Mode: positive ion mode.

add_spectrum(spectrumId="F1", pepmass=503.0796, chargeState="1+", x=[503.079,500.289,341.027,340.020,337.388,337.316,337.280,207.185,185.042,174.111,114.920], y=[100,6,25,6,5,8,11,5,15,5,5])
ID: Likely formula C21H20O13 ([M+Na]+, ion C21H20NaO13+). RT 259 s.
Peak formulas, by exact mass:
  185.042 C6H10NaO5+
  340.020 C15H9NaO8+•
  341.027 C15H10NaO8+
  503.079 C21H20NaO13+ (precursor)
Ranked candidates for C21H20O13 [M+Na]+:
  Myricetin-3-O-galactoside, O=c1c(OC2OC(CO)C(O)C(O)C2O)c(-c2cc(O)c(O)c(O)c2)oc2cc(O)cc(O)c12, p=16%
  Cannabiscitrin, O=c1c(O)c(-c2cc(O)c(O)c(OC3OC(CO)C(O)C(O)C3O)c2)oc2cc(O)cc(O)c12, p=3%
  something else, p=81%

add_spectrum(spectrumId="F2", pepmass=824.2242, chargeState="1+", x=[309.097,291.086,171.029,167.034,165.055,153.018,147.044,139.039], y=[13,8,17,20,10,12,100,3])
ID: Likely formula C36H38O21 ([M+NH4]+, ion C36H42NO21+). RT 259 s.
Peak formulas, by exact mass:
  147.044 C9H7O2+
  153.018 C7H5O4+
  165.055 C9H9O3+
  167.034 C8H7O4+
  171.029 C7H7O5+
  291.086 C15H15O6+
  309.097 C15H17O7+

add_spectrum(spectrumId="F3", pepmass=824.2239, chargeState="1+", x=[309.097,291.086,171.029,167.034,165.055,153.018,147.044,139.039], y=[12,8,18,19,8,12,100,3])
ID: Likely formula C36H38O21 ([M+NH4]+, ion C36H42NO21+). RT 260 s.
Peak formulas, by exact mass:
  147.044 C9H7O2+
  153.018 C7H5O4+
  165.055 C9H9O3+
  167.034 C8H7O4+
  171.029 C7H7O5+
  291.086 C15H15O6+
  309.097 C15H17O7+

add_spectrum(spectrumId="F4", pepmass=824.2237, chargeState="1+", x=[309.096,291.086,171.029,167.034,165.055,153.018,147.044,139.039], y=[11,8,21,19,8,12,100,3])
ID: Likely formula C36H38O21 ([M+NH4]+, ion C36H42NO21+). RT 262 s.
Peak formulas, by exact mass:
  147.044 C9H7O2+
  153.018 C7H5O4+
  165.055 C9H9O3+
  167.034 C8H7O4+
  171.029 C7H7O5+
  291.086 C15H15O6+
  309.096 C15H17O7+

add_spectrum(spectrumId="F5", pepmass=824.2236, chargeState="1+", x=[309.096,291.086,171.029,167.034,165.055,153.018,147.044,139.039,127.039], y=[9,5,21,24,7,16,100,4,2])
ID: Likely formula C36H38O21 ([M+NH4]+, ion C36H42NO21+). RT 263 s.
Peak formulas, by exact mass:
  147.044 C9H7O2+
  153.018 C7H5O4+
  165.055 C9H9O3+
  167.034 C8H7O4+
  171.029 C7H7O5+
  291.086 C15H15O6+
  309.096 C15H17O7+

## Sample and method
Sample origin: Monolena
Mass spectrometer: Orbitrap Fusion
Study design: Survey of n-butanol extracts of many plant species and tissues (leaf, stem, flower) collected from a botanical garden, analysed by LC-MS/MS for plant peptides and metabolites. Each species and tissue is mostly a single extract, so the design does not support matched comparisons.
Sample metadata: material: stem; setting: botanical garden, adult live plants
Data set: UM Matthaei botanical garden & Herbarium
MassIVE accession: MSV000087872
